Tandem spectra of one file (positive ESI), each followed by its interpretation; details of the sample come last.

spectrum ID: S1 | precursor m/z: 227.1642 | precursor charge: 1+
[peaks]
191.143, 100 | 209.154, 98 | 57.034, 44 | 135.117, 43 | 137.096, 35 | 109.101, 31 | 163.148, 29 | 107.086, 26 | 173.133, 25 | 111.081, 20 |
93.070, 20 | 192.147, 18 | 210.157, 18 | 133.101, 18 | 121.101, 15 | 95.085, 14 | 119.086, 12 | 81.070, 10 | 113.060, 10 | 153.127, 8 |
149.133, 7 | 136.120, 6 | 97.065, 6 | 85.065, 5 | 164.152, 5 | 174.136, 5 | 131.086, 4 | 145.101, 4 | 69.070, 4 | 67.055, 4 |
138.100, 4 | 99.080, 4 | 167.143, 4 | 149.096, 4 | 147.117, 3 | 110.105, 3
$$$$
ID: C13H23O3+; most likely C13H22O3 as [M+H]+. No structure assigned. RT = 4.2 min.
Peak assignments: 57.034 C3H5O+; 69.070 C5H9+; 81.070 C6H9+; 85.065 C5H9O+; 93.070 C7H9+; 95.085 C7H11+; 97.065 C6H9O+; 107.086 C8H11+; 109.101 C8H13+; 111.081 C7H11O+; 113.060 C6H9O2+; 119.086 C9H11+; 131.086 C10H11+ (C3H12O3 lost); 133.101 C10H13+ (C3H10O3 lost); 135.117 C10H15+ (C3H8O3 lost); 137.096 C9H13O+ (C4H10O2 lost); 145.101 C11H13+ (C2H10O3 lost); 149.133 C11H17+ (C2H6O3 lost); 153.127 C10H17O+ (C3H6O2 lost); 163.148 C12H19+ (CH2O2 + H2O lost); 173.133 C13H17+ (3 H2O lost); 191.143 C13H19O+ (2 H2O lost); 209.154 C13H21O2+ (H2O lost)

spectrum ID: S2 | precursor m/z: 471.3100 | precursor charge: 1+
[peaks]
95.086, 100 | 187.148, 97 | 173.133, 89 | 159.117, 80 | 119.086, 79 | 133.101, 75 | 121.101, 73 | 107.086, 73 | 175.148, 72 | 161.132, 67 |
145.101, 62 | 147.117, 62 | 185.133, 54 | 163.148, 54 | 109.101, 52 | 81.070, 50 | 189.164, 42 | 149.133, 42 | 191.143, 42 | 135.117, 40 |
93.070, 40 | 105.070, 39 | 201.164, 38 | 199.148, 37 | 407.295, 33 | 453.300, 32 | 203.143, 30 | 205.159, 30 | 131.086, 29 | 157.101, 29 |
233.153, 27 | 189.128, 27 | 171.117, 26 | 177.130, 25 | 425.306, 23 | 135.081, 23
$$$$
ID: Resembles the [M+H]+ spectrum of a known compound (CC1(C(=O)O)CCC2(C)CCC3(C)C(=C2C1)CC(=O)C1C2(C)CCC(=O)C(C)(C)C2CCC13C, m/z 469.3312); the precursor differs by +O -CH2. (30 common, 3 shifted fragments) Ion C29H43O5+, neutral C29H42O5. The scaffold is a hypothesis. RT = 4.2 min.
Peak assignments: 81.070 C6H9+; 93.070 C7H9+; 95.086 C7H11+; 105.070 C8H9+; 107.086 C8H11+; 109.101 C8H13+; 119.086 C9H11+; 131.086 C10H11+; 133.101 C10H13+; 135.081 C9H11O+; 135.117 C10H15+; 145.101 C11H13+; 147.117 C11H15+; 149.133 C11H17+; 157.101 C12H13+; 159.117 C12H15+; 161.132 C12H17+; 163.148 C12H19+; 171.117 C13H15+; 173.133 C13H17+; 175.148 C13H19+; 187.148 C14H19+; 189.128 C13H17O+; 189.164 C14H21+; 191.143 C13H19O+; 199.148 C15H19+; 425.306 C28H41O3+ (CH2O2 lost); 453.300 C29H41O4+ (H2O lost)

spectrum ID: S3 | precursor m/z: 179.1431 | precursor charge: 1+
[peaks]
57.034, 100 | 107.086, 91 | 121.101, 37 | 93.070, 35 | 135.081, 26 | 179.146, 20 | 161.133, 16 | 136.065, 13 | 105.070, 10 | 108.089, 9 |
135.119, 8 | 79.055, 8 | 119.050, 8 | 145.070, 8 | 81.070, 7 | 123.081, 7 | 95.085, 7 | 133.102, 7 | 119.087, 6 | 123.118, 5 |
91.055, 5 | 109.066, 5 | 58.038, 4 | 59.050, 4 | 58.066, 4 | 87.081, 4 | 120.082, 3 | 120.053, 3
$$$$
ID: The ion is C12H19O+. RT = 4.1 min.
Peak assignments: 57.034 C3H5O+; 59.050 C3H7O+; 79.055 C6H7+; 81.070 C6H9+ (C6H10O lost); 91.055 C7H7+ (C5H12O lost); 93.070 C7H9+ (C5H10O lost); 95.085 C7H11+ (C5H8O lost); 105.070 C8H9+ (C4H10O lost); 107.086 C8H11+ (C4H8O lost); 109.066 C7H9O+ (C5H10 lost); 123.081 C8H11O+ (C4H8 lost); 133.102 C10H13+ (C2H6O lost); 135.081 C9H11O+ (C3H8 lost); 161.133 C12H17+ (H2O lost)

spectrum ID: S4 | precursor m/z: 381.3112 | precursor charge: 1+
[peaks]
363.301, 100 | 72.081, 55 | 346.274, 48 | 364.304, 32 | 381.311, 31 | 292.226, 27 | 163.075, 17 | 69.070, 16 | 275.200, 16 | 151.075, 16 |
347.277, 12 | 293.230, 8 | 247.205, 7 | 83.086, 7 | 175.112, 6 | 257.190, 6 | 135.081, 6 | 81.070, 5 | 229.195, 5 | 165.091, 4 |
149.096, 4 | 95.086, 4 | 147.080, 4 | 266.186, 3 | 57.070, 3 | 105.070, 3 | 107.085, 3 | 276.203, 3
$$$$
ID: C22H41N2O3+; most likely C22H40N2O3 as [M+H]+. No structure assigned. RT = 4.2 min.
Peak assignments: 69.070 C5H9+; 72.081 C4H10N+; 81.070 C6H9+; 83.086 C6H11+; 95.086 C7H11+; 135.081 C9H11O+; 149.096 C10H13O+; 151.075 C9H11O2+; 163.075 C10H11O2+; 165.091 C10H13O2+; 175.112 C12H15O+; 247.205 C17H27O+; 292.226 C18H30NO2+ (C4H11NO lost); 346.274 C22H36NO2+ (H2O + NH3 lost); 363.301 C22H39N2O2+ (H2O lost); 381.311 C22H41N2O3+ precursor

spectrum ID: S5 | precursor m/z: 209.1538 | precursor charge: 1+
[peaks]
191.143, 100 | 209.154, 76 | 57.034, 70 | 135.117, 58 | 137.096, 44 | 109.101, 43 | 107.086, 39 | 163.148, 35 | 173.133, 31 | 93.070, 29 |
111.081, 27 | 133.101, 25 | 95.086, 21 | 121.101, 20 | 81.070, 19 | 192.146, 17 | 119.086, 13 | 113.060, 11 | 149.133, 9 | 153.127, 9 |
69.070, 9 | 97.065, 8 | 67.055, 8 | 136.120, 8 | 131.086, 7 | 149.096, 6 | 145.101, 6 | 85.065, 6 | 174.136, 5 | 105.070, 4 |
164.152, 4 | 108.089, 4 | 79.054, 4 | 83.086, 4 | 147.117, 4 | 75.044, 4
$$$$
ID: The ion is C13H21O2+. May be an in-source fragment of S1. RT = 4.2 min.
Peak assignments: 57.034 C3H5O+; 67.055 C5H7+; 69.070 C5H9+; 79.054 C6H7+; 81.070 C6H9+; 83.086 C6H11+; 85.065 C5H9O+; 93.070 C7H9+; 95.086 C7H11+; 97.065 C6H9O+; 105.070 C8H9+; 107.086 C8H11+; 109.101 C8H13+; 111.081 C7H11O+ (C6H10O lost); 113.060 C6H9O2+ (C7H12 lost); 119.086 C9H11+ (C4H10O2 lost); 131.086 C10H11+ (C3H10O2 lost); 133.101 C10H13+ (C3H8O2 lost); 135.117 C10H15+ (C3H6O2 lost); 137.096 C9H13O+ (C4H8O lost); 145.101 C11H13+ (C2H8O2 lost); 147.117 C11H15+ (C2H6O2 lost); 149.096 C10H13O+ (C3H8O lost); 149.133 C11H17+ (C2H4O2 lost); 153.127 C10H17O+ (C3H4O lost); 163.148 C12H19+ (CH2O2 lost); 173.133 C13H17+ (2 H2O lost); 191.143 C13H19O+ (H2O lost); 209.154 C13H21O2+ precursor

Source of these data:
Organism: Mus musculus
Instrument: Q Exactive
Study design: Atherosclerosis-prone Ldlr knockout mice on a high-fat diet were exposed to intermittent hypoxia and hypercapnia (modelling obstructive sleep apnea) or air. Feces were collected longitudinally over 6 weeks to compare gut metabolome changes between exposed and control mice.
Treatment: intermittent hypoxia and hypercapnia
Material: feces
Method: RPLC positive mode Q Exactive
Medium: high-fat diet
Genotype: Ldlr knockout
Health: obstructive sleep apnea model
Time: age 10 weeks
Project: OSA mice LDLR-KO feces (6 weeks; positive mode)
